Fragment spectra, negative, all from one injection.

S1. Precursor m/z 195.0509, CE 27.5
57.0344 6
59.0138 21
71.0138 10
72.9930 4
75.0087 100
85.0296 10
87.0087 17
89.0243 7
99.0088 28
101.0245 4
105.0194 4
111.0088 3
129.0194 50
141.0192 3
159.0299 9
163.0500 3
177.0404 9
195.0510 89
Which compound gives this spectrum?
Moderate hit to Gluconic acid, O=C(O)C(O)C(O)C(O)C(O)CO; C6H12O7 as [M-H]-. The formula is firmer than the structure. Belongs to Organooxygen compounds.
Peak assignments: 57.0344 C3H5O- loss of C3H6O6; 59.0138 C2H3O2- loss of C4H8O5; 71.0138 C3H3O2- loss of C3H8O5; 72.9930 C2HO3- loss of C4H10O4; 75.0087 C2H3O3- loss of C4H8O4; 85.0296 C4H5O2- loss of C2H6O5; 87.0087 C3H3O3- loss of C3H8O4; 89.0243 C3H5O3- loss of C3H6O4; 99.0088 C4H3O3- loss of C2H8O4; 129.0194 C5H5O4- loss of CH6O3; 159.0299 C6H7O5- loss of 2 H2O; 177.0404 C6H9O6- loss of H2O; 195.0510 precursor

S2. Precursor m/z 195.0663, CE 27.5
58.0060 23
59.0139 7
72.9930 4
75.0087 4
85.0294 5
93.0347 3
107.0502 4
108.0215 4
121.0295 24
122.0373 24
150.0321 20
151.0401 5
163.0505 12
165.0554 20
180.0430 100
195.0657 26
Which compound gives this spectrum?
Composition C10H11O4-; not identified further. Likely class: Phenols. (p = 1.00).
Peak assignments: 59.0139 C2H3O2- loss of C8H8O2; 85.0294 C4H5O2- loss of C6H6O2; 121.0295 C7H5O2- loss of C3H6O2; 122.0373 C7H6O2-•; 150.0321 C8H6O3-•; 151.0401 C8H7O3- loss of C2H4O; 165.0554 C9H9O3- loss of CH2O; 180.0430 C9H8O4-•; 195.0657 precursor

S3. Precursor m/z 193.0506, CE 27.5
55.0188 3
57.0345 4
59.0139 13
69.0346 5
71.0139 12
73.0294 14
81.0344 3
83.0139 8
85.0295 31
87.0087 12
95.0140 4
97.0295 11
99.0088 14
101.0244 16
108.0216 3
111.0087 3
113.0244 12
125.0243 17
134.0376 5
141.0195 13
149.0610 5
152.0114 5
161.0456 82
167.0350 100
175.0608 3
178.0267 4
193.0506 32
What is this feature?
Ion C10H9O4-, likely [M-H]- of C10H10O4; structure open. (p = 0.92).
Peak assignments: 57.0345 C3H5O- loss of C7H4O3; 59.0139 C2H3O2- loss of C8H6O2; 69.0346 C4H5O- loss of C6H4O3; 71.0139 C3H3O2- loss of C7H6O2; 73.0294 C3H5O2- loss of C7H4O2; 83.0139 C4H3O2- loss of C6H6O2; 85.0295 C4H5O2- loss of C6H4O2; 87.0087 C3H3O3- loss of C7H6O; 95.0140 C5H3O2- loss of C5H6O2; 97.0295 C5H5O2- loss of C5H4O2; 99.0088 C4H3O3- loss of C6H6O; 101.0244 C4H5O3- loss of C6H4O; 113.0244 C5H5O3- loss of C5H4O; 125.0243 C6H5O3- loss of C4H4O; 141.0195 C6H5O4- loss of C4H4; 149.0610 C9H9O2- loss of CO2; 167.0350 C8H7O4- loss of C2H2; 193.0506 precursor
Structure candidates for C10H10O4 [M-H]-, most likely first: ethenyl 4-hydroxy-3-methoxybenzoate, C=COC(=O)c1ccc(O)c(OC)c1 (0.15); something else (0.85)

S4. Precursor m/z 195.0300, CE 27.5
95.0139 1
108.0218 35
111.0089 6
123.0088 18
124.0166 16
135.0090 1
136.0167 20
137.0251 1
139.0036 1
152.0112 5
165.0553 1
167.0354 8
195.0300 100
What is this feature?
Level 3: related to the [M-H]- ion of 4-Hydroxyphenylpyruvate, O=C(O)C(=O)Cc1ccc(O)cc1, with +O (+15.9949 Da). 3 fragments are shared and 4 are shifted. Likely C9H8O5, observed as [M-H]-. The formula is firmer than the structure.
Peak assignments: 95.0139 C5H3O2- loss of C4H4O3; 108.0218 C6H4O2-•; 111.0089 C5H3O3- loss of C4H4O2; 124.0166 C6H4O3-•; 136.0167 C7H4O3-•; 137.0251 C7H5O3- loss of C2H2O2; 152.0112 C7H4O4-•; 167.0354 C8H7O4- loss of CO; 195.0300 precursor

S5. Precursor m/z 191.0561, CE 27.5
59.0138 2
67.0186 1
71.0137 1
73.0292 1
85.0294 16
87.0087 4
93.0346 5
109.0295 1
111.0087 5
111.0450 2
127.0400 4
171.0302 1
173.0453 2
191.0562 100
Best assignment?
Quinic acid, C7H12O6, [M-H]-, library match (level 2). SMILES O=C(O)C1(O)CC(O)C(O)C(O)C1. Belongs to Organooxygen compounds.
Peak assignments: 59.0138 C2H3O2- acetate or sugar cross-ring ion; 71.0137 C3H3O2- loss of C4H8O4; 85.0294 C4H5O2- loss of C3H6O4; 87.0087 C3H3O3- loss of C4H8O3; 93.0346 C6H5O- loss of CH6O5; 109.0295 C6H5O2- loss of CH6O4; 111.0450 C6H7O2- loss of CH4O4; 127.0400 C6H7O3- loss of CH2O2 + H2O; 173.0453 C7H9O5- loss of H2O; 191.0562 precursor

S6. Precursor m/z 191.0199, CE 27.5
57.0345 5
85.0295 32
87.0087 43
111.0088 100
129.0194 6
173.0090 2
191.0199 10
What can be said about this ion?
Level 2: Citric acid | C6H8O7 | [M-H]- | O=C(O)CC(O)(CC(=O)O)C(=O)O. Class: Organic acids and derivatives / Carboxylic acids and derivatives.
Peak assignments: 57.0345 C3H5O- loss of C3H2O6; 85.0295 C4H5O2- loss of C2H2O5; 87.0087 C3H3O3- loss of C3H4O4; 111.0088 C5H3O3- loss of CH4O4; 129.0194 C5H5O4- loss of CH2O3; 173.0090 C6H5O6- loss of H2O; 191.0199 precursor

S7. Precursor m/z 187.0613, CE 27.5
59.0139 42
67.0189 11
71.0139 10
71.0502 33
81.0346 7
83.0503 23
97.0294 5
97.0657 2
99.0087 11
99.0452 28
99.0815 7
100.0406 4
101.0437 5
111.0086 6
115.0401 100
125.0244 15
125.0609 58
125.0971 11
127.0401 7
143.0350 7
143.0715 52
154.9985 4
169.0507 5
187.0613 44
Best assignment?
Ion C8H11O5-, likely [M-H]- of C8H12O5; structure open. (p = 0.96).
Peak assignments: 59.0139 C2H3O2- loss of C6H8O3; 67.0189 C4H3O- loss of C4H8O4; 71.0139 C3H3O2- loss of C5H8O3; 71.0502 C4H7O- loss of C4H4O4; 81.0346 C5H5O- loss of C3H6O4; 83.0503 C5H7O- loss of C3H4O4; 97.0294 C5H5O2- loss of C3H6O3; 99.0087 C4H3O3- loss of C4H8O2; 99.0452 C5H7O2- loss of C3H4O3; 99.0815 C6H11O- loss of C2O4; 111.0086 C5H3O3- loss of C3H8O2; 115.0401 C5H7O3- loss of C3H4O2; 125.0244 C6H5O3- loss of C2H6O2; 125.0609 C7H9O2- loss of CH2O3; 127.0401 C6H7O3- loss of C2H4O2; 143.0350 C6H7O4- loss of C2H4O; 143.0715 C7H11O3- loss of CO2; 169.0507 C8H9O4- loss of H2O; 187.0613 precursor
Structure candidates for C8H12O5 [M-H]-, most likely first: 4-formylheptanedioic acid, O=CC(CCC(=O)O)CCC(=O)O (0.11); 3-acetylhexanedioic acid, CC(=O)C(CCC(=O)O)CC(=O)O (0.07); 4-oxooctanedioic acid, O=C(O)CCCC(=O)CCC(=O)O (in silico) (0.03); something else (0.79)

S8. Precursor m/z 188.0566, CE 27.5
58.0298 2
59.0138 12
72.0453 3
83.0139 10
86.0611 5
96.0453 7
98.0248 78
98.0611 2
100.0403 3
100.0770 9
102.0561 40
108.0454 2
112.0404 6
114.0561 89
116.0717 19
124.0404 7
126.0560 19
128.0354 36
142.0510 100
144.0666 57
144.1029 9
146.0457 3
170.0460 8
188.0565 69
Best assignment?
Composition C7H10NO5-; not identified further. (p = 0.99).
Peak assignments: 59.0138 C2H3O2- loss of C5H7NO3; 83.0139 C4H3O2- loss of C3H7NO3; 86.0611 C4H8NO- loss of C3H2O4; 96.0453 C5H6NO- loss of C2H4O4; 98.0248 C4H4NO2- loss of C3H6O3; 100.0770 C5H10NO- loss of C2O4; 102.0561 C4H8NO2- loss of C3H2O3; 112.0404 C5H6NO2- loss of C2H4O3; 114.0561 C5H8NO2- loss of C2H2O3; 116.0717 C5H10NO2- loss of C2O3; 124.0404 C6H6NO2- loss of CH2O2 + H2O; 126.0560 C6H8NO2- loss of CH2O3; 128.0354 C5H6NO3- loss of C2H4O2; 142.0510 C6H8NO3- loss of CH2O2; 144.0666 C6H10NO3- loss of CO2; 170.0460 C7H8NO4- loss of H2O; 188.0565 precursor

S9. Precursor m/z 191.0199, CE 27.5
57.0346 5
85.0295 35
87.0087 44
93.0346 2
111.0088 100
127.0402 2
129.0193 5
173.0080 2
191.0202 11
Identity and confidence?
Level 2: Citric acid | C6H8O7 | [M-H]- | O=C(O)CC(O)(CC(=O)O)C(=O)O. (Organic acids and derivatives > Carboxylic acids and derivatives).
Peak assignments: 57.0346 C3H5O- loss of C3H2O6; 85.0295 C4H5O2- loss of C2H2O5; 87.0087 C3H3O3- loss of C3H4O4; 111.0088 C5H3O3- loss of CH4O4; 129.0193 C5H5O4- loss of CH2O3; 191.0202 precursor

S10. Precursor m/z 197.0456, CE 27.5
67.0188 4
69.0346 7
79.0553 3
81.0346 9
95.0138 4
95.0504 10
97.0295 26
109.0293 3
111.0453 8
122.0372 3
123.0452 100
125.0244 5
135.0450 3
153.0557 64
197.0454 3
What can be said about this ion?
Ion C9H9O5-, likely [M-H]- of C9H10O5; structure open. (p = 0.99).
Peak assignments: 69.0346 C4H5O- loss of C5H4O4; 81.0346 C5H5O- loss of C4H4O4; 95.0138 C5H3O2- loss of C4H6O3; 95.0504 C6H7O- loss of C3H2O4; 97.0295 C5H5O2- loss of C4H4O3; 111.0453 C6H7O2- loss of C3H2O3; 123.0452 C7H7O2- loss of C2H2O3; 125.0244 C6H5O3- loss of C3H4O2; 153.0557 C8H9O3- loss of CO2; 197.0454 precursor

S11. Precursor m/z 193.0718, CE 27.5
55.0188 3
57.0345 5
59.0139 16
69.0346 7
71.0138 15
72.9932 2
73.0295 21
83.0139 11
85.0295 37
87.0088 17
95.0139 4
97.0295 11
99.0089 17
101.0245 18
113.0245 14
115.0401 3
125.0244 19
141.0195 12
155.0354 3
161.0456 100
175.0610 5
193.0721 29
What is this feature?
[M-H]- of C7H14O6. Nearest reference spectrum Quebrachitol, COC1C(O)C(O)C(O)C(O)C1O; the fit is partial, so an isomer is as likely. (Organic oxygen compounds / Organooxygen compounds).
Peak assignments: 55.0188 C3H3O- loss of C4H10O5; 57.0345 C3H5O- loss of C4H8O5; 59.0139 C2H3O2- loss of C5H10O4; 69.0346 C4H5O- loss of C3H8O5; 71.0138 C3H3O2- loss of C4H10O4; 72.9932 C2HO3- loss of C5H12O3; 73.0295 C3H5O2- loss of C4H8O4; 83.0139 C4H3O2- loss of C3H10O4; 85.0295 C4H5O2- loss of C3H8O4; 87.0088 C3H3O3- loss of C4H10O3; 95.0139 C5H3O2- loss of C2H10O4; 97.0295 C5H5O2- loss of C2H8O4; 99.0089 C4H3O3- loss of C3H10O3; 101.0245 C4H5O3- loss of C3H8O3; 113.0245 C5H5O3- loss of C2H8O3; 115.0401 C5H7O3- loss of C2H6O3; 125.0244 C6H5O3- loss of CH8O3; 141.0195 C6H5O4- loss of CH8O2; 161.0456 C6H9O5- loss of CH4O; 175.0610 C7H11O5- loss of H2O; 193.0721 precursor

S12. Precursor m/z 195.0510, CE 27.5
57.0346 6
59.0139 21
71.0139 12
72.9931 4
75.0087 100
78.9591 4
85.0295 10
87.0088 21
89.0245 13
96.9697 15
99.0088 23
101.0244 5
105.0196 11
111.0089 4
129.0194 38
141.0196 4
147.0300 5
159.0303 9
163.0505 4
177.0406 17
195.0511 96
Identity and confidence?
C6H12O7, [M-H]-: Gluconic acid or an isomer (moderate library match). O=C(O)C(O)C(O)C(O)C(O)CO. Compound class: Organic oxygen compounds / Organooxygen compounds.
Peak assignments: 57.0346 C3H5O- loss of C3H6O6; 59.0139 C2H3O2- loss of C4H8O5; 71.0139 C3H3O2- loss of C3H8O5; 72.9931 C2HO3- loss of C4H10O4; 75.0087 C2H3O3- loss of C4H8O4; 85.0295 C4H5O2- loss of C2H6O5; 87.0088 C3H3O3- loss of C3H8O4; 89.0245 C3H5O3- loss of C3H6O4; 99.0088 C4H3O3- loss of C2H8O4; 129.0194 C5H5O4- loss of CH6O3; 159.0303 C6H7O5- loss of 2 H2O; 177.0406 C6H9O6- loss of H2O; 195.0511 precursor

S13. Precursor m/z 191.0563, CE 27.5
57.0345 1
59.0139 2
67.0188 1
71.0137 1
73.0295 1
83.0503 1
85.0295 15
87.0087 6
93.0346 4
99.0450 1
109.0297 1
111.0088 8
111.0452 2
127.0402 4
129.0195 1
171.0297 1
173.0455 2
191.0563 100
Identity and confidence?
Quinic acid, C7H12O6, [M-H]-, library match (level 2). SMILES O=C(O)C1(O)CC(O)C(O)C(O)C1. Class: Organic oxygen compounds / Organooxygen compounds.
Peak assignments: 59.0139 C2H3O2- acetate or sugar cross-ring ion; 67.0188 C4H3O- loss of C3H8O5; 71.0137 C3H3O2- loss of C4H8O4; 73.0295 C3H5O2- loss of C4H6O4; 83.0503 C5H7O- loss of C2H4O5; 85.0295 C4H5O2- loss of C3H6O4; 87.0087 C3H3O3- loss of C4H8O3; 93.0346 C6H5O- loss of CH6O5; 99.0450 C5H7O2- loss of C2H4O4; 109.0297 C6H5O2- loss of CH6O4; 111.0452 C6H7O2- loss of CH4O4; 127.0402 C6H7O3- loss of CH2O2 + H2O; 173.0455 C7H9O5- loss of H2O; 191.0563 precursor

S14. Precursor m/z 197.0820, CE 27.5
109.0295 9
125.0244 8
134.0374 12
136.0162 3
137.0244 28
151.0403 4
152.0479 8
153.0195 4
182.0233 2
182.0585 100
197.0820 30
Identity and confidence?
Ion C10H13O4-, likely [M-H]- of C10H14O4; structure open. Likely class: Phenols. (p = 0.99).
Peak assignments: 109.0295 C6H5O2- loss of C4H8O2; 125.0244 C6H5O3- loss of C4H8O; 134.0374 C8H6O2-•; 137.0244 C7H5O3- loss of C3H8O; 151.0403 C8H7O3- loss of C2H6O; 182.0585 C9H10O4-•; 197.0820 precursor

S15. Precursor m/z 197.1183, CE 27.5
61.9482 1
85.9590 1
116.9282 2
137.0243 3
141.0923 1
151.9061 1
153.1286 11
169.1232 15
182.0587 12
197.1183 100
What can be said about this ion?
Composition C11H17O3-; not identified further. (p = 0.99).
Peak assignments: 141.0923 C8H13O2- loss of C3H4O; 153.1286 C10H17O- loss of CO2; 169.1232 C10H17O2- loss of CO; 197.1183 precursor

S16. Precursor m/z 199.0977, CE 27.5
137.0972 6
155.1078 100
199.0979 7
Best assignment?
Ion C10H15O4-, likely [M-H]- of C10H16O4; structure open. (p = 1.00).
Peak assignments: 137.0972 C9H13O- loss of CH2O3; 155.1078 C9H15O2- loss of CO2; 199.0979 precursor
Structure candidates for C10H16O4 [M-H]-, most likely first: 2,7-dimethyloct-4-enedioic acid, CC(CC=CCC(C)C(=O)O)C(=O)O (0.11); 2,6R-Dimethyl-2E-octen-1,8-dioic acid, CC(=CCCC(C)CC(=O)O)C(=O)O (0.07); something else (0.82)

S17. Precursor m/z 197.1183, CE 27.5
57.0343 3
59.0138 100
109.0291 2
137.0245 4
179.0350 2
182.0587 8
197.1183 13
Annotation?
Composition C11H17O3-; not identified further. (p = 0.99).
Peak assignments: 59.0138 C2H3O2- loss of C9H14O; 197.1183 precursor

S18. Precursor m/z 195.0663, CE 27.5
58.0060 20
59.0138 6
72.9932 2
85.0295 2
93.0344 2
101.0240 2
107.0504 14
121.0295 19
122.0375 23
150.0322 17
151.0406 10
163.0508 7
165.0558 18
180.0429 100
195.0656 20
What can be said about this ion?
Composition C10H11O4-; not identified further. Likely class: Phenols. (p = 1.00).
Peak assignments: 59.0138 C2H3O2- loss of C8H8O2; 107.0504 C7H7O- loss of C3H4O3; 121.0295 C7H5O2- loss of C3H6O2; 122.0375 C7H6O2-•; 150.0322 C8H6O3-•; 151.0406 C8H7O3- loss of C2H4O; 165.0558 C9H9O3- loss of CH2O; 180.0429 C9H8O4-•; 195.0656 precursor

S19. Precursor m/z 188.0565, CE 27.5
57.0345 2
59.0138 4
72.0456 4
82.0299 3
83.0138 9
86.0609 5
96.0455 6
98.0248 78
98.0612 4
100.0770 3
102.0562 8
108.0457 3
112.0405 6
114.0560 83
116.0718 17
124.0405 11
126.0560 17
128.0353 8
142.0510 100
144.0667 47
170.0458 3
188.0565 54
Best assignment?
Composition C7H10NO5-; not identified further. (p = 0.99).
Peak assignments: 72.0456 C3H6NO- loss of C4H4O4; 83.0138 C4H3O2- loss of C3H7NO3; 86.0609 C4H8NO- loss of C3H2O4; 96.0455 C5H6NO- loss of C2H4O4; 98.0248 C4H4NO2- loss of C3H6O3; 98.0612 C5H8NO- loss of C2H2O4; 102.0562 C4H8NO2- loss of C3H2O3; 112.0405 C5H6NO2- loss of C2H4O3; 114.0560 C5H8NO2- loss of C2H2O3; 116.0718 C5H10NO2- loss of C2O3; 124.0405 C6H6NO2- loss of CH2O2 + H2O; 126.0560 C6H8NO2- loss of CH2O3; 128.0353 C5H6NO3- loss of C2H4O2; 142.0510 C6H8NO3- loss of CH2O2; 144.0667 C6H10NO3- loss of CO2; 188.0565 precursor

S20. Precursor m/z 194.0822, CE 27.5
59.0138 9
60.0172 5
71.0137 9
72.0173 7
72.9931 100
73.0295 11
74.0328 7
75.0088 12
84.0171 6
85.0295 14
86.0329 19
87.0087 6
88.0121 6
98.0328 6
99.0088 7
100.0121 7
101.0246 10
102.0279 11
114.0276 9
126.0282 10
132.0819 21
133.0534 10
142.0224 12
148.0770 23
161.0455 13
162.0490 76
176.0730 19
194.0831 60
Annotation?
Composition C10H12NO3-; not identified further. (p = 0.98).
Peak assignments: 59.0138 C2H3O2- loss of C8H9NO; 71.0137 C3H3O2- loss of C7H9NO; 72.9931 C2HO3- loss of C8H11N; 73.0295 C3H5O2- loss of C7H7NO; 75.0088 C2H3O3- loss of C8H9N; 85.0295 C4H5O2- loss of C6H7NO; 87.0087 C3H3O3- loss of C7H9N; 99.0088 C4H3O3- loss of C6H9N; 101.0246 C4H5O3- loss of C6H7N; 132.0819 C9H10N- loss of CH2O3; 148.0770 C9H10NO- loss of CH2O2; 194.0831 precursor

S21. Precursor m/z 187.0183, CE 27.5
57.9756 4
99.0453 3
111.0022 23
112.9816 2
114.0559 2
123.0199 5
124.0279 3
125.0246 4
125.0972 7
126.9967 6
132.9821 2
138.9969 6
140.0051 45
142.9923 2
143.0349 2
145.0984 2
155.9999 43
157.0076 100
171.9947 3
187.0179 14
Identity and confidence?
Ion C6H7N2O3S-, likely [M-H]- of C6H8N2O3S; structure open. (p = 0.95).
Peak assignments: 57.9756 CNS- loss of C5H7NO3; 111.0022 C4H3N2S- loss of C2H4O3; 123.0199 C5H3N2O2- loss of CH4OS; 126.9967 C4H3N2OS- loss of C2H4O2; 138.9969 C5H3N2OS- loss of CH4O2; 140.0051 C5H4N2OS-•; 155.9999 C5H4N2O2S-•; 157.0076 C5H5N2O2S- loss of CH2O; 187.0179 precursor

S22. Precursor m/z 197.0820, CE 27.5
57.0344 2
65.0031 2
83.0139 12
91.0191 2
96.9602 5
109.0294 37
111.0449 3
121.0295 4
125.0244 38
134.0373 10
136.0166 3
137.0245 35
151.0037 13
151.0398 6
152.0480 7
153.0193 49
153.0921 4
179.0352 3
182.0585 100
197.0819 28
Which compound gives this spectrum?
Ion C10H13O4-, likely [M-H]- of C10H14O4; structure open. Likely class: Phenols. (p = 0.95).
Peak assignments: 83.0139 C4H3O2- loss of C6H10O2; 109.0294 C6H5O2- loss of C4H8O2; 121.0295 C7H5O2- loss of C3H8O2; 125.0244 C6H5O3- loss of C4H8O; 134.0373 C8H6O2-•; 137.0245 C7H5O3- loss of C3H8O; 151.0398 C8H7O3- loss of C2H6O; 153.0193 C7H5O4- loss of C3H8; 182.0585 C9H10O4-•; 197.0819 precursor

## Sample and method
Source given for the study: Taxus wallichiana var. chinensis
Acquired on: Q Exactive
Project: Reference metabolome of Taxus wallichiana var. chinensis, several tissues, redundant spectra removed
